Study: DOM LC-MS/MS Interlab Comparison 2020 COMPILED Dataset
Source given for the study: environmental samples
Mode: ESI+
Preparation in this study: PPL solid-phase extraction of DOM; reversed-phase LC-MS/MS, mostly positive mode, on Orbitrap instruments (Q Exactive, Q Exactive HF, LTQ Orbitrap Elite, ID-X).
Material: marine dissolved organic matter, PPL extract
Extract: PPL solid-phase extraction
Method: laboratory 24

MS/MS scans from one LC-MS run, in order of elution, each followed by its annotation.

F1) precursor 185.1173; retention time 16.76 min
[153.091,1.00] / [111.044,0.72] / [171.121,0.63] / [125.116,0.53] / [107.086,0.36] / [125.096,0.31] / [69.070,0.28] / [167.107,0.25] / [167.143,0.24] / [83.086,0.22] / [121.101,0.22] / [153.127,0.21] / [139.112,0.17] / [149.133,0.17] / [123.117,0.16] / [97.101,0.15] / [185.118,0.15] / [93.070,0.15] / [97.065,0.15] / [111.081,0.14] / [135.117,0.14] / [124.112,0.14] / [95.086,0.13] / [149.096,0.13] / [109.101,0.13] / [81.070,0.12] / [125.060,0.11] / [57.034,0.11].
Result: C10H17O3+; most likely C10H16O3 as [M+H]+. No structure assigned.
Peaks:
  57.034 C3H5O+
  69.070 C5H9+
  81.070 C6H9+
  83.086 C6H11+
  93.070 C7H9+
  95.086 C7H11+
  97.065 C6H9O+
  97.101 C7H13+
  107.086 C8H11+
  109.101 C8H13+
  111.044 C6H7O2+
  111.081 C7H11O+
  121.101 C9H13+
  123.117 C9H15+
  125.060 C7H9O2+
  125.096 C8H13O+
  139.112 C9H15O+
  149.096 C10H13O+
  153.091 C9H13O2+
  167.107 C10H15O2+
  185.118 C10H17O3+ (precursor)

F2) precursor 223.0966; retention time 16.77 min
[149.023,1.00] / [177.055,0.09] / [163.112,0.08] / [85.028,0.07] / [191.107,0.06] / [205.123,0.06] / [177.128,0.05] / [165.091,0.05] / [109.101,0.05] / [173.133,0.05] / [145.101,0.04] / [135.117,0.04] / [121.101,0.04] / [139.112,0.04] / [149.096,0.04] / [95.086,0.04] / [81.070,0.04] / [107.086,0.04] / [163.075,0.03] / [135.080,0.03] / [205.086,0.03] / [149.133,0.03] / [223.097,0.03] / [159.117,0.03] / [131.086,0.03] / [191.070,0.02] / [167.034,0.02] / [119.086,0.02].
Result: Composition C12H15O4+; not identified further.
Peaks:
  85.028 C4H5O2+
  109.101 C8H13+
  121.101 C9H13+
  135.117 C10H15+
  139.112 C9H15O+
  145.101 C11H13+
  149.023 C8H5O3+
  149.096 C10H13O+
  165.091 C10H13O2+
  177.055 C10H9O3+
  223.097 C12H15O4+ (precursor)

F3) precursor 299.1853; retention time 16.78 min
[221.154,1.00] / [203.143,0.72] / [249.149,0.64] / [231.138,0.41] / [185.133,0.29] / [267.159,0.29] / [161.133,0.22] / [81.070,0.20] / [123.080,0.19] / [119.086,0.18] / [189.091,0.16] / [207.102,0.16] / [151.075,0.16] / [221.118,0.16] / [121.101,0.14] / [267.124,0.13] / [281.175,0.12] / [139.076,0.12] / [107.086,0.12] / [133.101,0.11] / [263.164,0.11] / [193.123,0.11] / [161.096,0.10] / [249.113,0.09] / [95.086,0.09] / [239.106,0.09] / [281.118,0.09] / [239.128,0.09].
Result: Composition C16H27O5+; not identified further.
Peaks:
  81.070 C6H9+
  95.086 C7H11+
  107.086 C8H11+
  119.086 C9H11+
  121.101 C9H13+
  123.080 C8H11O+
  133.101 C10H13+
  139.076 C8H11O2+
  151.075 C9H11O2+
  161.096 C11H13O+
  161.133 C12H17+
  185.133 C14H17+
  193.123 C12H17O2+
  203.143 C14H19O+
  221.118 C13H17O3+
  221.154 C14H21O2+
  231.138 C15H19O2+
  239.128 C13H19O4+
  249.149 C15H21O3+
  263.164 C16H23O3+
  267.159 C15H23O4+
  281.175 C16H25O4+

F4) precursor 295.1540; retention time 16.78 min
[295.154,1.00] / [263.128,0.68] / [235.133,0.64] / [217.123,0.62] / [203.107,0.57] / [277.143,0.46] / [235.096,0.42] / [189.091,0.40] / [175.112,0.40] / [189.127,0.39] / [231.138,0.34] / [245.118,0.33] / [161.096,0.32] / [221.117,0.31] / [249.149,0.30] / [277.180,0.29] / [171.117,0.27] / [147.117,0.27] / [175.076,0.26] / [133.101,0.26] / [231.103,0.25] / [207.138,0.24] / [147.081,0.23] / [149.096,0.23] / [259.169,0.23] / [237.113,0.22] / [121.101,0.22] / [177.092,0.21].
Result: C16H23O5+; most likely C16H22O5 as [M+H]+. No structure assigned.
Peaks:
  121.101 C9H13+
  133.101 C10H13+
  147.081 C10H11O+
  147.117 C11H15+
  149.096 C10H13O+
  161.096 C11H13O+
  171.117 C13H15+
  175.076 C11H11O2+
  175.112 C12H15O+
  177.092 C11H13O2+
  189.091 C12H13O2+
  189.127 C13H17O+
  203.107 C13H15O2+
  207.138 C13H19O2+
  217.123 C14H17O2+
  221.117 C13H17O3+
  231.103 C14H15O3+
  231.138 C15H19O2+
  235.096 C13H15O4+
  235.133 C14H19O3+
  237.113 C13H17O4+
  245.118 C15H17O3+
  249.149 C15H21O3+
  263.128 C15H19O4+
  277.143 C16H21O4+
  295.154 C16H23O5+ (precursor)

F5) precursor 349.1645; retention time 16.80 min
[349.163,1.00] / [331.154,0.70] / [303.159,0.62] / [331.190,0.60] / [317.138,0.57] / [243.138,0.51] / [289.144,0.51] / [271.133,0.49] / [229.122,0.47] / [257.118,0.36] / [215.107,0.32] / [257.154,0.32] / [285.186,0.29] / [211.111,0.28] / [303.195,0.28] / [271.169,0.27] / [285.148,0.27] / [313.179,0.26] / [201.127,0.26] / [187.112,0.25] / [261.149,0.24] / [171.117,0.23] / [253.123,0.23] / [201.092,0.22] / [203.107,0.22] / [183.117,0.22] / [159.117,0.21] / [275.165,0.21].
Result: Composition C19H25O6+; not identified further.
Peaks:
  159.117 C12H15+
  171.117 C13H15+
  183.117 C14H15+
  187.112 C13H15O+
  201.092 C13H13O2+
  201.127 C14H17O+
  203.107 C13H15O2+
  211.111 C15H15O+
  215.107 C14H15O2+
  229.122 C15H17O2+
  243.138 C16H19O2+
  253.123 C17H17O2+
  257.118 C16H17O3+
  257.154 C17H21O2+
  261.149 C16H21O3+
  271.133 C17H19O3+
  271.169 C18H23O2+
  275.165 C17H23O3+
  285.148 C18H21O3+
  289.144 C17H21O4+
  303.159 C18H23O4+
  317.138 C18H21O5+
  331.154 C19H23O5+
  349.163 C19H25O6+ (precursor)

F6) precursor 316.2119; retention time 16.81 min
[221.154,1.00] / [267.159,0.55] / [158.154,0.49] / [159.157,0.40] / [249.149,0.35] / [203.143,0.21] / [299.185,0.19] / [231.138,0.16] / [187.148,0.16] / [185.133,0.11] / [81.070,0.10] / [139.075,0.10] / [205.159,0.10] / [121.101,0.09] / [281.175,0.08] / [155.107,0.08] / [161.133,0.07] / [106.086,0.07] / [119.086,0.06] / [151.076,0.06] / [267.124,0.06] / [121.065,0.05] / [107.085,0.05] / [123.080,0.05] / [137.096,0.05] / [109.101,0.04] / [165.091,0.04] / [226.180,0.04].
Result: Composition C16H30NO5+; not identified further.
Peaks:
  81.070 C6H9+
  107.085 C8H11+
  109.101 C8H13+
  119.086 C9H11+
  121.065 C8H9O+
  121.101 C9H13+
  123.080 C8H11O+
  137.096 C9H13O+
  139.075 C8H11O2+
  151.076 C9H11O2+
  155.107 C9H15O2+
  158.154 C9H20NO+
  161.133 C12H17+
  165.091 C10H13O2+
  185.133 C14H17+
  187.148 C14H19+
  203.143 C14H19O+
  205.159 C14H21O+
  221.154 C14H21O2+
  226.180 C13H24NO2+
  231.138 C15H19O2+
  249.149 C15H21O3+
  267.159 C15H23O4+
  281.175 C16H25O4+
  299.185 C16H27O5+

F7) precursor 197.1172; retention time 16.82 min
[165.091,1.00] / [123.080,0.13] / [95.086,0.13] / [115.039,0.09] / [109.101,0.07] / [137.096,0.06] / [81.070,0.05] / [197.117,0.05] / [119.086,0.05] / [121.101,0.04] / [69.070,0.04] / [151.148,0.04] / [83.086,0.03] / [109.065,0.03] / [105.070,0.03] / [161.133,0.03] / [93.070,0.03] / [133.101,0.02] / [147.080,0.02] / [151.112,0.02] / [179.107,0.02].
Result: Composition C11H17O3+; not identified further.
Peaks:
  69.070 C5H9+
  81.070 C6H9+
  95.086 C7H11+
  109.101 C8H13+
  115.039 C5H7O3+
  119.086 C9H11+
  121.101 C9H13+
  123.080 C8H11O+
  137.096 C9H13O+
  165.091 C10H13O2+
  197.117 C11H17O3+ (precursor)

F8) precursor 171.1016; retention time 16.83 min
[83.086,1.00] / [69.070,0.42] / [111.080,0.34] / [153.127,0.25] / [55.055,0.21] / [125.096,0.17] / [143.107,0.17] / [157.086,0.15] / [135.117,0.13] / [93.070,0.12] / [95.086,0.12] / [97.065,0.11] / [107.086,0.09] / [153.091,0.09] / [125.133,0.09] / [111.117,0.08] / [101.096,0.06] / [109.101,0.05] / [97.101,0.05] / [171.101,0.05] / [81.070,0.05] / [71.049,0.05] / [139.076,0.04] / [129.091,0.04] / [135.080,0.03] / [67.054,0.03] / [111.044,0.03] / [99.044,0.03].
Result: Composition C9H15O3+; not identified further.
Peaks:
  55.055 C4H7+
  69.070 C5H9+
  71.049 C4H7O+
  81.070 C6H9+
  83.086 C6H11+
  93.070 C7H9+
  95.086 C7H11+
  97.065 C6H9O+
  97.101 C7H13+
  101.096 C6H13O+
  107.086 C8H11+
  109.101 C8H13+
  111.080 C7H11O+
  125.096 C8H13O+
  139.076 C8H11O2+
  143.107 C8H15O2+
  153.091 C9H13O2+
  157.086 C8H13O3+
  171.101 C9H15O3+ (precursor)

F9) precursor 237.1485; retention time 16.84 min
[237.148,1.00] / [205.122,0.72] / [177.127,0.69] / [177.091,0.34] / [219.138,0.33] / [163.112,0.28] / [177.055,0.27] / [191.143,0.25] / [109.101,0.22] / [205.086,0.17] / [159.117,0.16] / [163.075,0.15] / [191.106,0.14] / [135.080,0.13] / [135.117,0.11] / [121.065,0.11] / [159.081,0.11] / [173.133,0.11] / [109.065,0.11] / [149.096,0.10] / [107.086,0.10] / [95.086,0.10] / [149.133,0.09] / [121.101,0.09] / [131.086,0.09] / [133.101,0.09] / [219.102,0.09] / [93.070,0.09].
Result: C14H21O3+; most likely C14H20O3 as [M+H]+. No structure assigned.
Peaks:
  93.070 C7H9+
  95.086 C7H11+
  107.086 C8H11+
  109.065 C7H9O+
  109.101 C8H13+
  121.065 C8H9O+
  121.101 C9H13+
  131.086 C10H11+
  133.101 C10H13+
  135.080 C9H11O+
  135.117 C10H15+
  149.096 C10H13O+
  149.133 C11H17+
  159.081 C11H11O+
  159.117 C12H15+
  163.075 C10H11O2+
  163.112 C11H15O+
  173.133 C13H17+
  177.091 C11H13O2+
  177.127 C12H17O+
  191.106 C12H15O2+
  191.143 C13H19O+
  205.122 C13H17O2+
  219.138 C14H19O2+
  237.148 C14H21O3+ (precursor)

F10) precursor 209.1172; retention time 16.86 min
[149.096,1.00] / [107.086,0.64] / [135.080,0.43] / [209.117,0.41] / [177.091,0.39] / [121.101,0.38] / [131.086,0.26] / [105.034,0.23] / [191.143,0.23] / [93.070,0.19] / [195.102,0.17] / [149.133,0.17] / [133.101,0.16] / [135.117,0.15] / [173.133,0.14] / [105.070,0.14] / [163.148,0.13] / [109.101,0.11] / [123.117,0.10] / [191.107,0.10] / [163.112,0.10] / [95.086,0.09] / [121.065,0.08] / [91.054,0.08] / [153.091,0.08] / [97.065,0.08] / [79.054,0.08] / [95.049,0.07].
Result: Composition C12H17O3+; not identified further.
Peaks:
  79.054 C6H7+
  91.054 C7H7+
  93.070 C7H9+
  95.049 C6H7O+
  95.086 C7H11+
  97.065 C6H9O+
  105.034 C7H5O+
  105.070 C8H9+
  107.086 C8H11+
  109.101 C8H13+
  121.065 C8H9O+
  121.101 C9H13+
  123.117 C9H15+
  131.086 C10H11+
  133.101 C10H13+
  135.080 C9H11O+
  135.117 C10H15+
  149.096 C10H13O+
  153.091 C9H13O2+
  163.112 C11H15O+
  177.091 C11H13O2+
  191.107 C12H15O2+
  195.102 C11H15O3+
  209.117 C12H17O3+ (precursor)

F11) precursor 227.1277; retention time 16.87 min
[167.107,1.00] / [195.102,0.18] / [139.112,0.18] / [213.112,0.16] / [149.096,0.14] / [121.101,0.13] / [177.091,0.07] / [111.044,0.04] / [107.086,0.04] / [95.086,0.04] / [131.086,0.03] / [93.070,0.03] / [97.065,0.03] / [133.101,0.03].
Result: Composition C12H19O4+; not identified further.
Peaks:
  107.086 C8H11+
  111.044 C6H7O2+
  121.101 C9H13+
  139.112 C9H15O+
  149.096 C10H13O+
  167.107 C10H15O2+
  177.091 C11H13O2+
  195.102 C11H15O3+
  213.112 C11H17O4+

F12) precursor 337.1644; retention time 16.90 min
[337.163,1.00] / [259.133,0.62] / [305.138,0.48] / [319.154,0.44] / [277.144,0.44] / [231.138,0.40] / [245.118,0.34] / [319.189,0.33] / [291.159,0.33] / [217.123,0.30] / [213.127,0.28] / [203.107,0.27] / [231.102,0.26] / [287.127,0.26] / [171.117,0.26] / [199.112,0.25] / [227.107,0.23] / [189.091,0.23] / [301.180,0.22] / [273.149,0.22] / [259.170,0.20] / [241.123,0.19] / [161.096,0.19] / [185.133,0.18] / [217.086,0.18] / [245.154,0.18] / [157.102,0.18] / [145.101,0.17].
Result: C18H25O6+; most likely C18H24O6 as [M+H]+. No structure assigned.
Peaks:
  145.101 C11H13+
  157.102 C12H13+
  161.096 C11H13O+
  171.117 C13H15+
  185.133 C14H17+
  189.091 C12H13O2+
  199.112 C14H15O+
  203.107 C13H15O2+
  213.127 C15H17O+
  217.086 C13H13O3+
  217.123 C14H17O2+
  227.107 C15H15O2+
  231.102 C14H15O3+
  231.138 C15H19O2+
  241.123 C16H17O2+
  245.118 C15H17O3+
  245.154 C16H21O2+
  259.133 C16H19O3+
  259.170 C17H23O2+
  273.149 C17H21O3+
  277.144 C16H21O4+
  287.127 C17H19O4+
  291.159 C17H23O4+
  305.138 C17H21O5+
  319.154 C18H23O5+
  337.163 C18H25O6+ (precursor)
